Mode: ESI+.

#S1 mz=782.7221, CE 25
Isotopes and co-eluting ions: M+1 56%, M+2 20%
> 30 %: m/z 537.4866 [C34H65O4+],523.4714 [C33H63O4+],509.4556 [C32H61O4+]
10–30 %: m/z 599.5006,551.5015,495.4403 [C31H59O4+],184.0729,146.9814,109.1013 [C8H13+],95.0858 [C7H11+]
≤ 10 %: m/z 723.4888,577.5200,565.5195 [C36H69O4+],239.2367 [C16H31O+],225.2211 [C15H29O+],213.8303,211.2055 [C14H27O+],137.1326,123.1167 [C9H15+],111.1169 [C8H15+],97.1013 [C7H13+],86.0969,85.1015 [C6H13+],83.0860 [C6H11+],81.0703 [C6H9+]
Identity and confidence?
[M+NH4]+ of TG 45:0, C48H92O6 (rule-based lipid annotation). Sum composition; the individual chains are not resolved. RT = 1028 s

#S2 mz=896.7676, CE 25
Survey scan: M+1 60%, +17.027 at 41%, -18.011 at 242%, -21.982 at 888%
> 30 %: m/z 623.5022 [C41H67O4+],551.5024 [C35H67O4+]
10–30 %: m/z 313.2740 [C19H37O3+],239.2360,109.1013 [C8H13+],95.0858 [C7H11+],81.0703 [C6H9+]
≤ 10 %: m/z 577.5175,575.5026,311.2342,293.2256,227.1785,201.1631,184.0733,173.1325,171.1165,161.1319,159.1163,145.1007 [C11H13+],137.1320,135.1166 [C10H15+],133.1009,131.0853 [C10H11+],123.1164 [C9H15+],121.1011 [C9H13+],119.0855 [C9H11+],117.0698 [C9H9+],105.0700 [C8H9+],97.1014 [C7H13+],93.0702 [C7H9+],91.0547 [C7H7+],85.1016 [C6H13+],83.0861 [C6H11+],79.0545 [C6H7+]
Best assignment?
C57H102NO6+; most likely C57H98O6 as [M+NH4]+. No structure assigned. Likely class: Glycerolipids. Estimated probability 0.99. RT = 1029 s

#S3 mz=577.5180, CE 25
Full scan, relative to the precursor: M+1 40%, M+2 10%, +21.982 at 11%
> 30 %: m/z 577.5170 [C37H69O4+ (precursor)]
10–30 %: m/z 109.1013 [C8H13+],95.0858 [C7H11+],83.0859 [C6H11+],81.0703 [C6H9+]
≤ 10 %: m/z 265.2521 [C18H33O+],247.2412,239.2364 [C16H31O+],221.2262 [C16H29+],213.7651,165.1634 [C12H21+],163.1478 [C12H19+],151.1479 [C11H19+],149.1323 [C11H17+],137.1325 [C10H17+],135.1166 [C10H15+],125.1324 [C9H17+],123.1167 [C9H15+],121.1012 [C9H13+],113.0961 [C7H13O+],111.1169 [C8H15+],107.0856 [C8H11+],99.1169 [C7H15+],99.0806,97.1014 [C7H13+],93.0700 [C7H9+],85.1015 [C6H13+],85.0651 [C5H9O+],79.0546 [C6H7+]
Identity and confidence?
Composition C37H69O4+; not identified further. Estimated probability 1.00. RT = 1029 s

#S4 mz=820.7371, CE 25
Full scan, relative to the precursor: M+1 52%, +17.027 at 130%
> 30 %: m/z 551.5021 [C35H67O4+],549.4865 [C35H65O4+],547.4710 [C35H63O4+],521.4555 [C33H61O4+]
10–30 %: m/z 575.5034 [C37H67O4+],523.4706,313.2724,239.2359,109.1012 [C8H13+],95.0857 [C7H11+],83.0860 [C6H11+],81.0702 [C6H9+]
≤ 10 %: m/z 603.5332 [C39H71O4+],577.5170,519.4395,311.2590 [C19H35O3+],285.2417,237.2204,219.2101,217.1949,211.2052 [C14H27O+],184.0730,137.1322 [C10H17+],135.1163 [C10H15+],123.1169 [C9H15+],121.1014 [C9H13+],111.1169 [C8H15+],97.1013 [C7H13+],85.1016 [C6H13+]
Which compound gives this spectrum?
triacylglycerol; TG 48:2; C51H94O6; [M+NH4]+. RT = 1029 s

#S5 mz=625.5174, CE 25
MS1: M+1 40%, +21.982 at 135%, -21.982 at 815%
> 30 %: m/z 625.5176 [C41H69O4+ (precursor)]
10–30 %: m/z 339.2888 [C21H39O3+],109.1013 [C8H13+],95.0858 [C7H11+],81.0703 [C6H9+]
≤ 10 %: m/z 269.2250,265.2527 [C18H33O+],239.2361,203.1793 [C15H23+],201.1635 [C15H21+],187.1477 [C14H19+],185.1324 [C14H17+],173.1320 [C13H17+],171.1164 [C13H15+],161.1323 [C12H17+],159.1163 [C12H15+],149.1323 [C11H17+],147.1166 [C11H15+],145.1010 [C11H13+],137.1323 [C10H17+],135.1167 [C10H15+],133.1011 [C10H13+],131.0853 [C10H11+],123.1168 [C9H15+],121.1011 [C9H13+],119.0856 [C9H11+],117.0699 [C9H9+],111.1168 [C8H15+],107.0856 [C8H11+],105.0700 [C8H9+],97.1014 [C7H13+],93.0702 [C7H9+],91.0545 [C7H7+],85.1015 [C6H13+],83.0859 [C6H11+],79.0546 [C6H7+]
Annotation?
Composition C41H69O4+; not identified further. Estimated probability 0.95. RT = 1029 s

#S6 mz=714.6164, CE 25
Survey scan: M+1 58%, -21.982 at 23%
> 30 %: m/z 369.3509 [C27H45+]
10–30 %: m/z 161.1321 [C12H17+],147.1167 [C11H15+]
≤ 10 %: m/z 259.2423 [C19H31+],243.2106 [C18H27+],233.2262,229.1943,203.1788,189.1635,175.1478 [C13H19+],149.1320 [C11H17+],135.1165 [C10H15+],123.1169,121.1013,109.1012 [C8H13+],95.0856 [C7H11+],83.0859
Identity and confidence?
cholesteryl ester; CE 22:6; C49H76O2; [M+NH4]+. RT = 1029 s

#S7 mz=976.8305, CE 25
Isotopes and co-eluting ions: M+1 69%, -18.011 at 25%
> 30 %: m/z 679.5648 [C45H75O4+],677.5491 [C45H73O4+],601.5183 [C39H69O4+],575.5017,121.1011 [C9H13+],109.1013 [C8H13+],95.0858 [C7H11+],81.0703 [C6H9+]
10–30 %: m/z 959.8110,705.5829 [C47H77O4+],341.2833 [C24H37O+],339.2915 [C24H37N+•],265.2520 [C18H33O+],175.1481 [C13H19+],163.1481 [C12H19+],161.1322 [C12H17+],159.1169 [C12H15+],149.1322 [C11H17+],147.1167 [C11H15+],145.1009 [C11H13+],135.1166 [C10H15+],133.1010 [C10H13+],131.0853 [C10H11+],123.1169 [C9H15+],119.0856 [C9H11+],107.0858 [C8H11+],105.0702 [C8H9+],97.1014 [C7H13+],93.0702 [C7H9+],91.0545 [C7H7+],83.0860 [C6H11+],79.0549 [C6H7+]
≤ 10 %: m/z 201.1636 [C15H21+],187.1483 [C14H19+],173.1325 [C13H17+],111.1170 [C8H15+]
What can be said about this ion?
[M+NH4]+ of TG 60:8, C63H106O6 (rule-based lipid annotation). Sum composition; the individual chains are not resolved. RT = 1030 s

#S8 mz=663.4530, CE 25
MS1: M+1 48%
> 30 %: m/z 607.3900 [C38H56O4P+ loss of C4H8],551.3274 [C34H48O4P+ loss of C8H16],495.2650 [C30H40O4P+ loss of C12H24]
10–30 %: m/z 663.4456,439.2024 [C26H32O4P+]
Annotation?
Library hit: Tris(2,4-di-tert-butylphenyl)phosphate; C42H63O4P; [M+H]+; c1cc(C(C)(C)C)cc(C(C)(C)C)c1OP(=O)(Oc1ccc(C(C)(C)C)cc1C(C)(C)C)Oc1ccc(C(C)(C)C)cc1C(C)(C)C. No standard was run, so an isomer is possible. RT = 1031 s

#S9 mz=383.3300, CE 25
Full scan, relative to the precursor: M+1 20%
> 30 %: m/z 383.3289 [C27H43O+ (precursor)]
≤ 10 %: m/z 365.3205 [C27H41+ loss of H2O],327.0775,313.2894 [C23H37+ loss of C4H6O],301.2885 [C22H37+ loss of C5H6O],247.2421 [C18H31+ loss of C9H12O],189.1627,175.1475 [C13H19+],163.1484 [C12H19+],161.1316,157.1014 [C12H13+],149.1323 [C11H17+],135.1164 [C10H15+],123.1169 [C9H15+],111.1164 [C8H15+],109.1013 [C8H13+],107.0852 [C8H11+],107.0491 [C7H7O+],97.1013 [C7H13+],95.0858 [C7H11+],85.1012 [C6H13+],83.0856 [C6H11+],81.0703 [C6H9+]
Identity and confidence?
C27H43O+; most likely C27H42O as [M+H]+. No structure assigned. Estimated probability 0.77. RT = 1031 s.
Candidates, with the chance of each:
- 31% 3,5-cholestadien-7-one, CC(C)CCCC(C)C1CCC2C3C(=O)C=C4C=CCCC4(C)C3CCC12C as [M+H]+
- 13% CC(C)CCCC(C)C1CCC2C3=CC=C4CC(=O)CCC4(C)C3CCC21C as [M+H]+
- 4% 7-Oxocholesterol, CC(C)CCCC(C)C1CCC2C3C(=O)C=C4CC(O)CCC4(C)C3CCC12C as [M+H-H2O]+
- 4% CC(C)CCCC(C)C1CCC2C3C(C=O)=C4C=CCCC4(C)C3CCC12C as [M+H]+
- 48% none of these

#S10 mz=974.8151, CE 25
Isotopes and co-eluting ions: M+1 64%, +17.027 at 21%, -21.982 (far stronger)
> 30 %: m/z 629.5490 [C41H73O4+],95.0857 [C7H11+],81.0703 [C6H9+]
10–30 %: m/z 675.5281,673.5206 [C45H69O4+],653.5486 [C43H73O4+],651.5318,649.5149,339.2888 [C21H39O3+],135.1167 [C10H15+],133.1009 [C10H13+],131.0853 [C10H11+],123.1171 [C9H15+],121.1011 [C9H13+],119.0854 [C9H11+],109.1012 [C8H13+],107.0856 [C8H11+],105.0701 [C8H9+],97.1015 [C7H13+],93.0702 [C7H9+],91.0545 [C7H7+],83.0859 [C6H11+],79.0547 [C6H7+]
≤ 10 %: m/z 627.5332 [C41H71O4+],623.5033 [C41H67O4+],341.3047 [C21H41O3+],311.2351,293.2263 [C22H29+],201.1636 [C15H21+],175.1478 [C13H19+],173.1327 [C13H17+],161.1325 [C12H17+],159.1161 [C12H15+],147.1163 [C11H15+],145.1009 [C11H13+],117.0695 [C9H9+]
Identity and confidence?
Best ion formula, uncertain: C63H108NO6+. RT = 1031 s

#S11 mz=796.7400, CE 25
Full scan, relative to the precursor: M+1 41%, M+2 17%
> 30 %: m/z 551.5018,537.4865 [C34H65O4+],523.4711 [C33H63O4+]
10–30 %: m/z 509.4556 [C32H61O4+],184.0730,95.0858 [C7H11+]
≤ 10 %: m/z 565.5151,495.4407 [C31H59O4+],239.2364 [C16H31O+],123.1167 [C9H15+],111.1169,109.1013 [C8H13+],97.1013 [C7H13+],85.1016 [C6H13+],83.0859 [C6H11+],81.0703 [C6H9+]
Which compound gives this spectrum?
Lipid: TG 46:0 (C49H94O6, [M+NH4]+). RT = 1031 s

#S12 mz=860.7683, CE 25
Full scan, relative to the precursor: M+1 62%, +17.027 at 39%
> 30 %: m/z 589.5187 [C38H69O4+],587.5021 [C38H67O4+],575.5021 [C37H67O4+],563.5021 [C36H67O4+],561.4874 [C36H65O4+],549.4873 [C35H65O4+],95.0858 [C7H11+]
10–30 %: m/z 615.5322,603.5329,601.5182 [C39H69O4+],577.5184 [C37H69O4+],339.2889 [C21H39O3+],313.2737 [C19H37O3+],311.2582 [C19H35O3+],135.1165 [C10H15+],123.1168 [C9H15+],121.1012 [C9H13+],109.1012 [C8H13+],97.1015 [C7H13+],83.0860 [C6H11+],81.0702 [C6H9+]
≤ 10 %: m/z 573.4878 [C37H65O4+],535.4701,325.2719,299.2560,265.2517,263.2353,251.2358,239.2371 [C16H31O+],237.2208 [C16H29O+],163.1479 [C12H19+],149.1322 [C11H17+],137.1320 [C10H17+],111.1172 [C8H15+],107.0856 [C8H11+],85.1016 [C6H13+]
What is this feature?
Level 3: TG 51:3 | C54H98O6 | [M+NH4]+. Sum composition; the individual chains are not resolved. RT = 1032 s

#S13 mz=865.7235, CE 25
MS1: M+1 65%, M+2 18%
> 30 %: m/z 865.7236 [C54H98NaO6+ (precursor)]
≤ 10 %: m/z 625.5167 [C39H70NaO4+],623.4999 [C39H68NaO4+],611.4990,609.4850 [C38H66NaO4+],597.4846 [C37H66NaO4+],589.5192,587.5010 [C36H68NaO4+],585.4833,583.4700 [C36H64NaO4+],575.5011 [C35H68NaO4+],571.4673,563.5018 [C34H68NaO4+],561.4861 [C34H66NaO4+],549.4870,135.1166 [C10H15+],121.1014 [C9H13+],109.1013 [C8H13+],97.1017 [C7H13+],95.0859 [C7H11+],83.0858 [C6H11+],81.0703 [C6H9+]
What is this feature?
C54H98NaO6+; most likely C54H98O6 as [M+Na]+. No structure assigned. Likely class: Glycerolipids. Estimated probability 0.95. RT = 1032 s

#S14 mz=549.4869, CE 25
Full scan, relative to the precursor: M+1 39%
> 30 %: m/z 549.4867 [C35H65O4+ (precursor)]
10–30 %: m/z 109.1013 [C8H13+],97.1014 [C7H13+],95.0858 [C7H11+],83.0859 [C6H11+],81.0703 [C6H9+]
≤ 10 %: m/z 313.2739,265.2522 [C18H33O+],247.2418 [C18H31+],239.2368 [C16H31O+],237.2213 [C16H29O+],219.2103 [C16H27+],211.2052 [C14H27O+],193.1945,165.1637,163.1487 [C12H19+],151.1479 [C11H19+],149.1324 [C11H17+],137.1323 [C10H17+],135.1167 [C10H15+],125.1322 [C9H17+],123.1168 [C9H15+],121.1012 [C9H13+],113.0959 [C7H13O+],111.1169 [C8H15+],111.0804,107.0858 [C8H11+],99.0804 [C6H11O+],93.0701 [C7H9+],85.1016 [C6H13+],85.0654 [C5H9O+],79.0546 [C6H7+]
What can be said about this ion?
Composition C35H65O4+; not identified further. Likely class: Glycerolipids. Estimated probability 1.00. RT = 1032 s

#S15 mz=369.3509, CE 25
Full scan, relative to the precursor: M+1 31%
> 30 %: m/z 369.3509 [C27H45+ (precursor)]
10–30 %: m/z 161.1323 [C12H17+],147.1165 [C11H15+],135.1167 [C10H15+]
≤ 10 %: m/z 287.2718,273.2573 [C20H33+ loss of C7H12],259.2420 [C19H31+ loss of C8H14],257.2258 [C19H29+ loss of C8H16],247.2409,243.2100 [C18H27+ loss of C9H18],233.2259 [C17H29+ loss of C10H16],229.1951 [C17H25+ loss of C10H20],219.2104 [C16H27+ loss of C11H18],217.1950 [C16H25+ loss of C11H20],215.1788 [C16H23+ loss of C11H22],205.1945 [C15H25+ loss of C12H20],203.1784,201.1639 [C15H21+ loss of C12H24],189.1636 [C14H21+ loss of C13H24],187.1480 [C14H19+ loss of C13H26],179.1789 [C13H23+ loss of C14H22],175.1480 [C13H19+ loss of C14H26],163.1473,151.1480 [C11H19+],149.1324 [C11H17+],137.1324 [C10H17+],133.1013 [C10H13+],123.1168 [C9H15+],121.1011 [C9H13+],111.1170 [C8H15+],109.1013 [C8H13+],107.0856 [C8H11+],97.1015 [C7H13+],95.0858 [C7H11+],83.0859 [C6H11+],81.0704 [C6H9+]
Annotation?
Composition C27H45+; not identified further. Estimated probability 1.00. RT = 1032 s

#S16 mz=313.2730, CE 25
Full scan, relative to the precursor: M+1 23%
> 30 %: m/z 313.2738 [C19H37O3+ (precursor)]
10–30 %: m/z 271.2263 [C16H31O3+ loss of C3H6],95.0858 [C7H11+]
≤ 10 %: m/z 295.2396,257.2469 [C16H33O2+ loss of C3H4O],253.2165 [C16H29O2+ loss of C3H8O],239.2363 [C16H31O+ loss of C3H6O2],235.2054 [C16H27O+ loss of C3H10O2],225.2215 [C15H29O+ loss of C4H8O2],217.1958 [C16H25+ loss of C3H12O3],207.2116 [C15H27+ loss of C4H10O3],201.1634,187.1485,159.1165 [C12H15+ loss of C7H22O3],151.1478 [C11H19+ loss of C8H18O3],149.1328 [C11H17+ loss of C8H20O3],147.1162 [C11H15+ loss of C8H22O3],137.1321 [C10H17+ loss of C9H20O3],135.1166 [C10H15+ loss of C9H22O3],133.1010 [C10H13+ loss of C9H24O3],131.0852 [C10H11+ loss of C9H26O3],127.1113 [C8H15O+ loss of C11H22O2],125.1327 [C9H17+ loss of C10H20O3],123.1168 [C9H15+ loss of C10H22O3],121.1008 [C9H13+ loss of C10H24O3],119.0856 [C9H11+ loss of C10H26O3],111.1168 [C8H15+],109.1013 [C8H13+],107.0857 [C8H11+],103.0755 [C5H11O2+],97.1015 [C7H13+],89.0601,85.1015 [C6H13+],85.0651 [C5H9O+],83.0859 [C6H11+],81.0703 [C6H9+]
Best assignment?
Composition C19H37O3+; not identified further. May be an in-source fragment. Estimated probability 1.00. RT = 1033 s

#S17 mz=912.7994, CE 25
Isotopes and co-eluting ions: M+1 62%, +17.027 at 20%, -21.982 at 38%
> 30 %: m/z 641.5503 [C42H73O4+],627.5326,615.5331 [C40H71O4+],613.5176 [C40H69O4+],589.5178 [C38H69O4+],575.5024 [C37H67O4+],95.0858 [C7H11+]
10–30 %: m/z 854.7277,617.5480,603.5339 [C39H71O4+],601.5188 [C39H69O4+],599.5050 [C39H67O4+],563.5029 [C36H67O4+],339.2891 [C21H39O3+],289.2520 [C20H33O+],265.2522 [C18H33O+],149.1319 [C11H17+],135.1168 [C10H15+],123.1167 [C9H15+],121.1011 [C9H13+],109.1014 [C8H13+],97.1016 [C7H13+],93.0703 [C7H9+],83.0860 [C6H11+],81.0703 [C6H9+]
≤ 10 %: m/z 895.7739 [C58H103O6+ loss of NH3],639.5312,587.5015,303.2686 [C21H35O+],271.2417 [C20H31+],177.1625,163.1478 [C12H19+],137.1322 [C10H17+],111.1166 [C8H15+],107.0856 [C8H11+],80.9480
Which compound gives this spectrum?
Level 3: TG 55:5 | C58H102O6 | [M+NH4]+. RT = 1033 s

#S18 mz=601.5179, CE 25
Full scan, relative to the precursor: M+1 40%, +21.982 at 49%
> 30 %: m/z 601.5175 [C39H69O4+ (precursor)]
10–30 %: m/z 109.1013 [C8H13+],95.0858 [C7H11+],83.0859 [C6H11+],81.0703 [C6H9+]
≤ 10 %: m/z 339.2891 [C21H39O3+],314.2767,313.2722,265.2523 [C18H33O+],263.2364 [C18H31O+],247.2421 [C18H31+],245.2257 [C18H29+],177.1631 [C13H21+],175.1478 [C13H19+],165.1635 [C12H21+],163.1480 [C12H19+],161.1315,153.1266 [C10H17O+],151.1479 [C11H19+],149.1322 [C11H17+],147.1165 [C11H15+],137.1321 [C10H17+],135.1167 [C10H15+],133.1009 [C10H13+],123.1169 [C9H15+],121.1012 [C9H13+],119.0857 [C9H11+],111.1170 [C8H15+],111.0806 [C7H11O+],107.0856 [C8H11+],105.0701 [C8H9+],97.1014 [C7H13+],93.0702 [C7H9+],91.0544 [C7H7+],85.1015 [C6H13+],79.0546 [C6H7+]
What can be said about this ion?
Composition C39H69O4+; not identified further. Likely class: Glycerolipids. Estimated probability 1.00. RT = 1033 s

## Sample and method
Organism or sample type: Homo sapiens
MS platform: ABI Sciex 6600 TripleTOF
Material: Cultured cells
Genotype: wild type
Strain: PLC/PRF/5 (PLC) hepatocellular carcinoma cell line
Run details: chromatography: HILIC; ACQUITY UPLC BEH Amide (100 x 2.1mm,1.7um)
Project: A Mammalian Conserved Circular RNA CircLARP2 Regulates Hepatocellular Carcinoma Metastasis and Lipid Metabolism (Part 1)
